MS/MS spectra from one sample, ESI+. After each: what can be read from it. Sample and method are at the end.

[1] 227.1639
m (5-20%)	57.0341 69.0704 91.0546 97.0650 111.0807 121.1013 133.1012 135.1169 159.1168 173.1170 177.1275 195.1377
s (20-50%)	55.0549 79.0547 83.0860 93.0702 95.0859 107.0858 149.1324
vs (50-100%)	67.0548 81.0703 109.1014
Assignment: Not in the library, but it fragments like FA 18:3;O offset by -68.0626 = -C5H8. 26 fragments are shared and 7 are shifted. Likely C13H22O3, observed as [M+H]+. The formula is firmer than the structure. RT 166 s.
Peak formulas, by exact mass: m/z 159.1168 C12H15+ loss of CH8O3; m/z 149.1324 C11H17+ loss of C2H6O3; m/z 135.1169 C10H15+ loss of C3H8O3; m/z 133.1012 C10H13+ loss of C3H10O3; m/z 121.1013 C9H13+; m/z 111.0807 C7H11O+; m/z 109.1014 C8H13+; m/z 107.0858 C8H11+; m/z 97.0650 C6H9O+; m/z 95.0859 C7H11+; m/z 93.0702 C7H9+; m/z 91.0546 C7H7+; m/z 83.0860 C6H11+; m/z 81.0703 C6H9+; m/z 79.0547 C6H7+; m/z 69.0704 C5H9+; m/z 67.0548 C5H7+; m/z 57.0341 C3H5O+; m/z 55.0549 C4H7+

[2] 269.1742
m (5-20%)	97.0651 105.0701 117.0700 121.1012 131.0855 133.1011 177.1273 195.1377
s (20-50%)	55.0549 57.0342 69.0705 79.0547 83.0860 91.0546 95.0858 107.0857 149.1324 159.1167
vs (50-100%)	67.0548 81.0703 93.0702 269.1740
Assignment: Composition C15H25O4+; not identified further. Confidence 1.00. RT 166 s.
Peak formulas, by exact mass: m/z 269.1740 C15H25O4+ precursor; m/z 195.1377 C12H19O2+ loss of C3H6O2; m/z 177.1273 C12H17O+ loss of C3H8O3; m/z 159.1167 C12H15+; m/z 149.1324 C11H17+; m/z 133.1011 C10H13+; m/z 131.0855 C10H11+; m/z 121.1012 C9H13+; m/z 117.0700 C9H9+; m/z 107.0857 C8H11+; m/z 105.0701 C8H9+; m/z 97.0651 C6H9O+; m/z 95.0858 C7H11+; m/z 93.0702 C7H9+; m/z 91.0546 C7H7+; m/z 83.0860 C6H11+; m/z 81.0703 C6H9+; m/z 79.0547 C6H7+; m/z 69.0705 C5H9+; m/z 67.0548 C5H7+; m/z 57.0342 C3H5O+; m/z 55.0549 C4H7+

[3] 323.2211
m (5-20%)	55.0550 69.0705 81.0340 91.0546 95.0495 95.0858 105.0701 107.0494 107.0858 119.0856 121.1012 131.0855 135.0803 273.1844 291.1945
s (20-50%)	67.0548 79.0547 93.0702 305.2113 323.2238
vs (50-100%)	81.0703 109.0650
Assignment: Composition C19H31O4+; not identified further. Confidence 1.00. RT 167 s.
Peak formulas, by exact mass: m/z 323.2238 C19H31O4+ precursor; m/z 305.2113 C19H29O3+ loss of H2O; m/z 273.1844 C18H25O2+ loss of CH6O2; m/z 135.0803 C9H11O+; m/z 131.0855 C10H11+; m/z 121.1012 C9H13+; m/z 119.0856 C9H11+; m/z 109.0650 C7H9O+; m/z 107.0858 C8H11+; m/z 107.0494 C7H7O+; m/z 105.0701 C8H9+; m/z 95.0858 C7H11+; m/z 95.0495 C6H7O+; m/z 93.0702 C7H9+; m/z 91.0546 C7H7+; m/z 81.0703 C6H9+; m/z 81.0340 C5H5O+; m/z 79.0547 C6H7+; m/z 69.0705 C5H9+; m/z 67.0548 C5H7+; m/z 55.0550 C4H7+

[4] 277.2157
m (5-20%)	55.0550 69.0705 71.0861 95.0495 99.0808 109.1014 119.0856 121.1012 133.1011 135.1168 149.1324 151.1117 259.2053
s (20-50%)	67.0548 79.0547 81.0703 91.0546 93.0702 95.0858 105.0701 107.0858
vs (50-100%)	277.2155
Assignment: Composition C18H29O2+; not identified further. Confidence 1.00. RT 168 s.
Peak formulas, by exact mass: m/z 277.2155 C18H29O2+ precursor; m/z 259.2053 C18H27O+ loss of H2O; m/z 151.1117 C10H15O+; m/z 149.1324 C11H17+; m/z 135.1168 C10H15+; m/z 133.1011 C10H13+; m/z 121.1012 C9H13+; m/z 119.0856 C9H11+; m/z 109.1014 C8H13+; m/z 107.0858 C8H11+; m/z 105.0701 C8H9+; m/z 99.0808 C6H11O+; m/z 95.0858 C7H11+; m/z 95.0495 C6H7O+; m/z 93.0702 C7H9+; m/z 91.0546 C7H7+; m/z 81.0703 C6H9+; m/z 79.0547 C6H7+; m/z 71.0861 C5H11+; m/z 69.0705 C5H9+; m/z 67.0548 C5H7+; m/z 55.0550 C4H7+

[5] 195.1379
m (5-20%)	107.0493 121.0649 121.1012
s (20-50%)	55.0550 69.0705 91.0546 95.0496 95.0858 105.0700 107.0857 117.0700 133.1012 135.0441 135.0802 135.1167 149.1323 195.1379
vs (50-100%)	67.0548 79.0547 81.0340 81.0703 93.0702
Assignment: Composition C12H19O2+; not identified further. Confidence 1.00. RT 168 s.
Peak formulas, by exact mass: m/z 195.1379 C12H19O2+ precursor; m/z 149.1323 C11H17+ loss of CH2O2; m/z 135.1167 C10H15+ loss of C2H4O2; m/z 135.0802 C9H11O+ loss of C3H8O; m/z 133.1012 C10H13+ loss of C2H6O2; m/z 121.1012 C9H13+ loss of C3H6O2; m/z 121.0649 C8H9O+ loss of C4H10O; m/z 117.0700 C9H9+ loss of C3H10O2; m/z 107.0857 C8H11+ loss of C4H8O2; m/z 107.0493 C7H7O+ loss of C5H12O; m/z 105.0700 C8H9+ loss of C4H10O2; m/z 95.0858 C7H11+; m/z 95.0496 C6H7O+; m/z 93.0702 C7H9+; m/z 91.0546 C7H7+; m/z 81.0703 C6H9+; m/z 81.0340 C5H5O+; m/z 79.0547 C6H7+; m/z 69.0705 C5H9+; m/z 67.0548 C5H7+; m/z 55.0550 C4H7+

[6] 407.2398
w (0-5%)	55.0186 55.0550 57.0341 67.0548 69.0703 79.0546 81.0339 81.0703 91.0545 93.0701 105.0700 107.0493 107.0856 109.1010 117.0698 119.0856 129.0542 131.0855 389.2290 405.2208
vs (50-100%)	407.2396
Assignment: Ion C21H36NaO6+, likely [M+Na]+ of C21H36O6; structure open. Confidence 0.98. RT 170 s.
Peak formulas, by exact mass: m/z 407.2396 C21H36NaO6+ precursor; m/z 389.2290 C21H34NaO5+ loss of H2O; m/z 131.0855 C10H11+; m/z 129.0542 C6H9O3+; m/z 119.0856 C9H11+; m/z 117.0698 C9H9+; m/z 109.1010 C8H13+; m/z 107.0856 C8H11+; m/z 107.0493 C7H7O+; m/z 105.0700 C8H9+; m/z 93.0701 C7H9+; m/z 91.0545 C7H7+; m/z 81.0703 C6H9+; m/z 81.0339 C5H5O+; m/z 79.0546 C6H7+; m/z 69.0703 C5H9+; m/z 67.0548 C5H7+; m/z 57.0341 C3H5O+; m/z 55.0550 C4H7+; m/z 55.0186 C3H3O+

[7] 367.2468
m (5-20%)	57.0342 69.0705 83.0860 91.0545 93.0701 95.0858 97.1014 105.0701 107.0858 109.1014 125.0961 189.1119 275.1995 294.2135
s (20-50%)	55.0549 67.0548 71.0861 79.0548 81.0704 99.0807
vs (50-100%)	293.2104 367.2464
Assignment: Composition C21H35O5+; not identified further. Confidence 0.96. RT 170 s.
Peak formulas, by exact mass: m/z 367.2464 C21H35O5+ precursor; m/z 293.2104 C18H29O3+ loss of C3H6O2; m/z 189.1119 C9H17O4+; m/z 125.0961 C8H13O+; m/z 109.1014 C8H13+; m/z 107.0858 C8H11+; m/z 105.0701 C8H9+; m/z 99.0807 C6H11O+; m/z 97.1014 C7H13+; m/z 95.0858 C7H11+; m/z 93.0701 C7H9+; m/z 91.0545 C7H7+; m/z 83.0860 C6H11+; m/z 81.0704 C6H9+; m/z 79.0548 C6H7+; m/z 71.0861 C5H11+; m/z 69.0705 C5H9+; m/z 67.0548 C5H7+; m/z 57.0342 C3H5O+; m/z 55.0549 C4H7+

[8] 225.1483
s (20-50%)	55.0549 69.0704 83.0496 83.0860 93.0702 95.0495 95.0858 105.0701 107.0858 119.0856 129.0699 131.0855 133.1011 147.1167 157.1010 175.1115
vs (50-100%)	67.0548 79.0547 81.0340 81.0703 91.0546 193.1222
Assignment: Ion C13H21O3+, likely [M+H]+ of C13H20O3; structure open. Confidence 0.85. RT 171 s.
Peak formulas, by exact mass: m/z 193.1222 C12H17O2+ loss of CH4O; m/z 175.1115 C12H15O+ loss of CH6O2; m/z 157.1010 C12H13+ loss of CH8O3; m/z 147.1167 C11H15+ loss of C2H6O3; m/z 133.1011 C10H13+ loss of C3H8O3; m/z 131.0855 C10H11+ loss of C3H10O3; m/z 129.0699 C10H9+ loss of C3H12O3; m/z 119.0856 C9H11+; m/z 107.0858 C8H11+; m/z 105.0701 C8H9+; m/z 95.0858 C7H11+; m/z 95.0495 C6H7O+; m/z 93.0702 C7H9+; m/z 91.0546 C7H7+; m/z 83.0860 C6H11+; m/z 83.0496 C5H7O+; m/z 81.0703 C6H9+; m/z 81.0340 C5H5O+; m/z 79.0547 C6H7+; m/z 69.0704 C5H9+; m/z 67.0548 C5H7+; m/z 55.0549 C4H7+
Ranked candidates for C13H20O3 [M+H]+: methyl 8-(furan-2-yl)octanoate, COC(=O)CCCCCCCc1ccco1 (19%); Methyl jasmonate, CCC=CCC1C(=O)CCC1CC(=O)OC (3%); not listed (78%)

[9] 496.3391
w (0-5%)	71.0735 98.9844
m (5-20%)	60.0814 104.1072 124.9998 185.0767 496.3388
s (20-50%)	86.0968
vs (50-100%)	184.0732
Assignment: Lipid: LPC 16:0 (C24H50NO7P, [M+H]+). The spectrum gives chain length, not branching or attachment site. RT 174 s.
Peak formulas, by exact mass: m/z 496.3388 C24H51NO7P+ precursor; m/z 184.0732 C5H15NO4P+; m/z 124.9998 C2H6O4P+; m/z 104.1072 C5H14NO+; m/z 86.0968 C5H12N+; m/z 60.0814 C3H10N+

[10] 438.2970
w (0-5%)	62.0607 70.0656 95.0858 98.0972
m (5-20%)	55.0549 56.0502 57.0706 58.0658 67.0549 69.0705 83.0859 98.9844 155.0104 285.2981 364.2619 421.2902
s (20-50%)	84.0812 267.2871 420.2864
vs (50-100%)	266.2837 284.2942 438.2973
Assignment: [M+H]+ of C21H44NO6P. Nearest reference: LPE O-16:1; the fit is partial. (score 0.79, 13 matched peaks). RT 177 s.
Peak formulas, by exact mass: m/z 438.2973 C21H45NO6P+ precursor; m/z 420.2864 C21H43NO5P+ loss of H2O; m/z 364.2619 C18H39NO4P+ loss of C3H6O2; m/z 284.2942 C18H38NO+; m/z 266.2837 C18H36N+; m/z 155.0104 C3H8O5P+; m/z 98.9844 H4O4P+; m/z 98.0972 C6H12N+; m/z 95.0858 C7H11+; m/z 84.0812 C5H10N+; m/z 83.0859 C6H11+

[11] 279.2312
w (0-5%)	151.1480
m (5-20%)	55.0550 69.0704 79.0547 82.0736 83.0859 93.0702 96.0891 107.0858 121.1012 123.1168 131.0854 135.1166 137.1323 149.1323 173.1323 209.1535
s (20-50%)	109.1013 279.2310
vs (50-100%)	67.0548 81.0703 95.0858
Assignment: Composition C18H31O2+; not identified further. Confidence 1.00. RT 179 s.
Peak formulas, by exact mass: m/z 279.2310 C18H31O2+ precursor; m/z 209.1535 C13H21O2+ loss of C5H10; m/z 151.1480 C11H19+; m/z 149.1323 C11H17+; m/z 137.1323 C10H17+; m/z 135.1166 C10H15+; m/z 131.0854 C10H11+; m/z 123.1168 C9H15+; m/z 121.1012 C9H13+; m/z 109.1013 C8H13+; m/z 107.0858 C8H11+; m/z 95.0858 C7H11+; m/z 93.0702 C7H9+; m/z 83.0859 C6H11+; m/z 81.0703 C6H9+; m/z 79.0547 C6H7+; m/z 69.0704 C5H9+; m/z 67.0548 C5H7+; m/z 55.0550 C4H7+

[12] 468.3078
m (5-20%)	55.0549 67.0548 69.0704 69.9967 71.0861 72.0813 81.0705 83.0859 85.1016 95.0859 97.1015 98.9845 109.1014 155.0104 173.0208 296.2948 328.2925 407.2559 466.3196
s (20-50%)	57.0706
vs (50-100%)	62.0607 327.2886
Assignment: Fragments are those of a lysophosphatidylethanolamine. Mass fits LPE 17:0, C22H46NO7P, as [M+H]+. RT 181 s.
Peak formulas, by exact mass: m/z 407.2559 C20H40O6P+ loss of C2H7NO; m/z 327.2886 C20H39O3+; m/z 296.2948 C19H38NO+; m/z 173.0208 C3H10O6P+; m/z 155.0104 C3H8O5P+; m/z 109.1014 C8H13+; m/z 98.9845 H4O4P+; m/z 97.1015 C7H13+; m/z 95.0859 C7H11+; m/z 85.1016 C6H13+; m/z 83.0859 C6H11+; m/z 81.0705 C6H9+; m/z 72.0813 C4H10N+; m/z 71.0861 C5H11+; m/z 69.0704 C5H9+; m/z 67.0548 C5H7+; m/z 62.0607 C2H8NO+; m/z 57.0706 C4H9+; m/z 55.0549 C4H7+

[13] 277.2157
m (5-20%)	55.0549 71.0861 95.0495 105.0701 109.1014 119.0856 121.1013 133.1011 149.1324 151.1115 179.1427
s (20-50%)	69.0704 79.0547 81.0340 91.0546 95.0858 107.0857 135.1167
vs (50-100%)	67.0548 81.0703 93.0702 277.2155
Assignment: Composition C18H29O2+; not identified further. Confidence 1.00. RT 181 s.
Peak formulas, by exact mass: m/z 277.2155 C18H29O2+ precursor; m/z 179.1427 C12H19O+ loss of C6H10O; m/z 151.1115 C10H15O+; m/z 149.1324 C11H17+; m/z 135.1167 C10H15+; m/z 133.1011 C10H13+; m/z 121.1013 C9H13+; m/z 119.0856 C9H11+; m/z 109.1014 C8H13+; m/z 107.0857 C8H11+; m/z 105.0701 C8H9+; m/z 95.0858 C7H11+; m/z 95.0495 C6H7O+; m/z 93.0702 C7H9+; m/z 91.0546 C7H7+; m/z 81.0703 C6H9+; m/z 81.0340 C5H5O+; m/z 79.0547 C6H7+; m/z 71.0861 C5H11+; m/z 69.0704 C5H9+; m/z 67.0548 C5H7+; m/z 55.0549 C4H7+

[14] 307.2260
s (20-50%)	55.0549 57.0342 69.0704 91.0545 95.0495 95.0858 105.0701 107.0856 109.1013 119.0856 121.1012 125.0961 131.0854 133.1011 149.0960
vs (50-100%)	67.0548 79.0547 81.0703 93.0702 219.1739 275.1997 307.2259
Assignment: Composition C19H31O3+; not identified further. Confidence 1.00. RT 188 s.
Peak formulas, by exact mass: m/z 307.2259 C19H31O3+ precursor; m/z 219.1739 C15H23O+ loss of C4H8O2; m/z 149.0960 C10H13O+; m/z 133.1011 C10H13+; m/z 131.0854 C10H11+; m/z 125.0961 C8H13O+; m/z 121.1012 C9H13+; m/z 119.0856 C9H11+; m/z 109.1013 C8H13+; m/z 107.0856 C8H11+; m/z 105.0701 C8H9+; m/z 95.0858 C7H11+; m/z 95.0495 C6H7O+; m/z 93.0702 C7H9+; m/z 91.0545 C7H7+; m/z 81.0703 C6H9+; m/z 79.0547 C6H7+; m/z 69.0704 C5H9+; m/z 67.0548 C5H7+; m/z 57.0342 C3H5O+; m/z 55.0549 C4H7+
Ranked candidates for C19H30O3 [M+H]+: CCC=CCC1C(=O)C=CC1CCCCCCCC(=O)OC (10%); not listed (90%)

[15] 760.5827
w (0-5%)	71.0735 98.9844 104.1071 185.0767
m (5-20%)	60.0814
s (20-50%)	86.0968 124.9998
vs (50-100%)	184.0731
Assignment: PC 34:1, C42H82NO8P, [M+H]+; phosphatidylcholine by its class-specific fragments. RT 191 s.
Peak formulas, by exact mass: m/z 184.0731 C5H15NO4P+; m/z 124.9998 C2H6O4P+; m/z 86.0968 C5H12N+; m/z 60.0814 C3H10N+

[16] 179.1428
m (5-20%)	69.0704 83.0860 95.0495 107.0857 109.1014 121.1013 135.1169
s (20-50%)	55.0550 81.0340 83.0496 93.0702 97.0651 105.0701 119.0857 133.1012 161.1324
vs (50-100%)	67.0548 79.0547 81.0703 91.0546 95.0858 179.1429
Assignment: Composition C12H19O+; not identified further. Confidence 1.00. RT 192 s.
Peak formulas, by exact mass: m/z 179.1429 C12H19O+ precursor; m/z 161.1324 C12H17+ loss of H2O; m/z 135.1169 C10H15+ loss of C2H4O; m/z 133.1012 C10H13+ loss of C2H6O; m/z 121.1013 C9H13+ loss of C3H6O; m/z 119.0857 C9H11+ loss of C3H8O; m/z 109.1014 C8H13+ loss of C4H6O; m/z 107.0857 C8H11+ loss of C4H8O; m/z 105.0701 C8H9+ loss of C4H10O; m/z 97.0651 C6H9O+ loss of C6H10; m/z 95.0858 C7H11+ loss of C5H8O; m/z 95.0495 C6H7O+ loss of C6H12; m/z 93.0702 C7H9+ loss of C5H10O; m/z 91.0546 C7H7+ loss of C5H12O; m/z 83.0860 C6H11+ loss of C6H8O; m/z 83.0496 C5H7O+ loss of C7H12; m/z 81.0703 C6H9+ loss of C6H10O; m/z 81.0340 C5H5O+ loss of C7H14; m/z 79.0547 C6H7+; m/z 69.0704 C5H9+; m/z 67.0548 C5H7+; m/z 55.0550 C4H7+

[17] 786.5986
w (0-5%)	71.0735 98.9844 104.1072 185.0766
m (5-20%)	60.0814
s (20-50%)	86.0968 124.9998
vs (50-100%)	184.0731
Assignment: Fragments are those of a phosphatidylcholine. Mass fits PC 36:2, C44H84NO8P, as [M+H]+. RT 193 s.
Peak formulas, by exact mass: m/z 184.0731 C5H15NO4P+; m/z 124.9998 C2H6O4P+; m/z 86.0968 C5H12N+; m/z 60.0814 C3H10N+

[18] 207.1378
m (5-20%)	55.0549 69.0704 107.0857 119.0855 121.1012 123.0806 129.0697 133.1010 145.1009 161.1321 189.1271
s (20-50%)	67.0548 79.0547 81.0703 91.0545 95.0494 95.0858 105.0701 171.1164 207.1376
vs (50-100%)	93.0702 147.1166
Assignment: Composition C13H19O2+; not identified further. Confidence 1.00. RT 193 s.
Peak formulas, by exact mass: m/z 207.1376 C13H19O2+ precursor; m/z 189.1271 C13H17O+ loss of H2O; m/z 171.1164 C13H15+ loss of 2 H2O; m/z 161.1321 C12H17+ loss of CH2O2; m/z 147.1166 C11H15+ loss of C2H4O2; m/z 145.1009 C11H13+ loss of C2H6O2; m/z 133.1010 C10H13+ loss of C3H6O2; m/z 129.0697 C10H9+ loss of C3H10O2; m/z 123.0806 C8H11O+ loss of C5H8O; m/z 121.1012 C9H13+ loss of C4H6O2; m/z 119.0855 C9H11+ loss of C4H8O2; m/z 107.0857 C8H11+; m/z 105.0701 C8H9+; m/z 95.0858 C7H11+; m/z 95.0494 C6H7O+; m/z 93.0702 C7H9+; m/z 91.0545 C7H7+; m/z 81.0703 C6H9+; m/z 79.0547 C6H7+; m/z 69.0704 C5H9+; m/z 67.0548 C5H7+; m/z 55.0549 C4H7+

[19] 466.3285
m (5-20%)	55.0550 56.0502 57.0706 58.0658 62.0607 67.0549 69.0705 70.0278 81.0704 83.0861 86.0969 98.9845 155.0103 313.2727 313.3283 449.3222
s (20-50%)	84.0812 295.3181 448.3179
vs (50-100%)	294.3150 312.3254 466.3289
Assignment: Ion C23H49NO6P+, likely [M+H]+ of C23H48NO6P; structure open. Confidence 0.95. RT 195 s.
Peak formulas, by exact mass: m/z 466.3289 C23H49NO6P+ precursor; m/z 448.3179 C23H47NO5P+ loss of H2O; m/z 312.3254 C20H42NO+; m/z 294.3150 C20H40N+; m/z 155.0103 C3H8O5P+; m/z 98.9845 H4O4P+; m/z 86.0969 C5H12N+; m/z 84.0812 C5H10N+; m/z 83.0861 C6H11+; m/z 81.0704 C6H9+; m/z 69.0705 C5H9+; m/z 67.0549 C5H7+; m/z 62.0607 C2H8NO+; m/z 58.0658 C3H8N+; m/z 57.0706 C4H9+; m/z 56.0502 C3H6N+; m/z 55.0550 C4H7+

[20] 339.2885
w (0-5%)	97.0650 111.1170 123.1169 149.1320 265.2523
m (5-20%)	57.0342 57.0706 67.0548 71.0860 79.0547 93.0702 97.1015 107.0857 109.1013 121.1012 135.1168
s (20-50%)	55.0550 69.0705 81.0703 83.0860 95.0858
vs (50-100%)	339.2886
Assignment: Composition C21H39O3+; not identified further. Confidence 1.00. RT 195 s.
Peak formulas, by exact mass: m/z 339.2886 C21H39O3+ precursor; m/z 265.2523 C18H33O+ loss of C3H6O2; m/z 149.1320 C11H17+; m/z 135.1168 C10H15+; m/z 123.1169 C9H15+; m/z 121.1012 C9H13+; m/z 111.1170 C8H15+; m/z 109.1013 C8H13+; m/z 107.0857 C8H11+; m/z 97.1015 C7H13+; m/z 97.0650 C6H9O+; m/z 95.0858 C7H11+; m/z 93.0702 C7H9+; m/z 83.0860 C6H11+; m/z 81.0703 C6H9+; m/z 79.0547 C6H7+; m/z 71.0860 C5H11+; m/z 69.0705 C5H9+; m/z 67.0548 C5H7+; m/z 57.0706 C4H9+; m/z 57.0342 C3H5O+; m/z 55.0550 C4H7+

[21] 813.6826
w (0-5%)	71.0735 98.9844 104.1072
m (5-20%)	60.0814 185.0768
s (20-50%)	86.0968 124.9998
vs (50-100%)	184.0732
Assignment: sphingomyelin; SM 42:2;O2; C47H93N2O6P; [M+H]+. RT 197 s.
Peak formulas, by exact mass: m/z 184.0732 C5H15NO4P+; m/z 124.9998 C2H6O4P+; m/z 86.0968 C5H12N+; m/z 60.0814 C3H10N+

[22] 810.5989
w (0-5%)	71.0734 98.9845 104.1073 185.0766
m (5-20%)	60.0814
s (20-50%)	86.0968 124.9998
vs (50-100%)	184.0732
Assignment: Level 3: PC 38:4 | C46H84NO8P | [M+H]+. RT 198 s.
Peak formulas, by exact mass: m/z 184.0732 C5H15NO4P+; m/z 124.9998 C2H6O4P+; m/z 86.0968 C5H12N+; m/z 60.0814 C3H10N+

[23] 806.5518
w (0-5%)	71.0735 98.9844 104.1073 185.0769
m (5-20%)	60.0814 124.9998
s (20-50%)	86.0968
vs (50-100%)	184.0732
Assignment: Composition C42H81NO11P+; not identified further. Class: Glycerophospholipids. Confidence 0.96. RT 198 s.
Peak formulas, by exact mass: m/z 184.0732 C5H15NO4P+; m/z 124.9998 C2H6O4P+; m/z 86.0968 C5H12N+; m/z 60.0814 C3H10N+

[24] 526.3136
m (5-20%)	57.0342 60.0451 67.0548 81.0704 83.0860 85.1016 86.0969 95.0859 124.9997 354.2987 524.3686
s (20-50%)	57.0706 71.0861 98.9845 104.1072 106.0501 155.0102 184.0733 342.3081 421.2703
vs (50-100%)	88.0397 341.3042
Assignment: [M+H]+ of LPS 18:0, C24H48NO9P. Confidence 0.93. RT 200 s.
Peak formulas, by exact mass: m/z 421.2703 C21H42O6P+; m/z 341.3042 C21H41O3+; m/z 184.0733 C5H15NO4P+; m/z 155.0102 C3H8O5P+; m/z 124.9997 C2H6O4P+; m/z 106.0501 C3H8NO3+; m/z 104.1072 C5H14NO+; m/z 98.9845 H4O4P+; m/z 95.0859 C7H11+; m/z 88.0397 C3H6NO2+; m/z 86.0969 C5H12N+; m/z 85.1016 C6H13+; m/z 83.0860 C6H11+; m/z 81.0704 C6H9+; m/z 71.0861 C5H11+; m/z 67.0548 C5H7+; m/z 60.0451 C2H6NO+; m/z 57.0706 C4H9+; m/z 57.0342 C3H5O+

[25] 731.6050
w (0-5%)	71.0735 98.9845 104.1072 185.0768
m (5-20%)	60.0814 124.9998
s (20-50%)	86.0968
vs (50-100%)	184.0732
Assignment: Fragments are those of a sphingomyelin. Mass fits SM 36:1;O2, C41H83N2O6P, as [M+H]+. RT 200 s.
Peak formulas, by exact mass: m/z 184.0732 C5H15NO4P+; m/z 124.9998 C2H6O4P+; m/z 86.0968 C5H12N+; m/z 60.0814 C3H10N+

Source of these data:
Species: Mus musculus
Instrument: Q Exactive Plus
Run details: material: oesophagus; method: C8 column, positive mode, Q Exactive Plus; treatment: infected, benznidazole; time: 17 days after infection; strain: C3H/HeJ; health: acute Chagas disease
Study: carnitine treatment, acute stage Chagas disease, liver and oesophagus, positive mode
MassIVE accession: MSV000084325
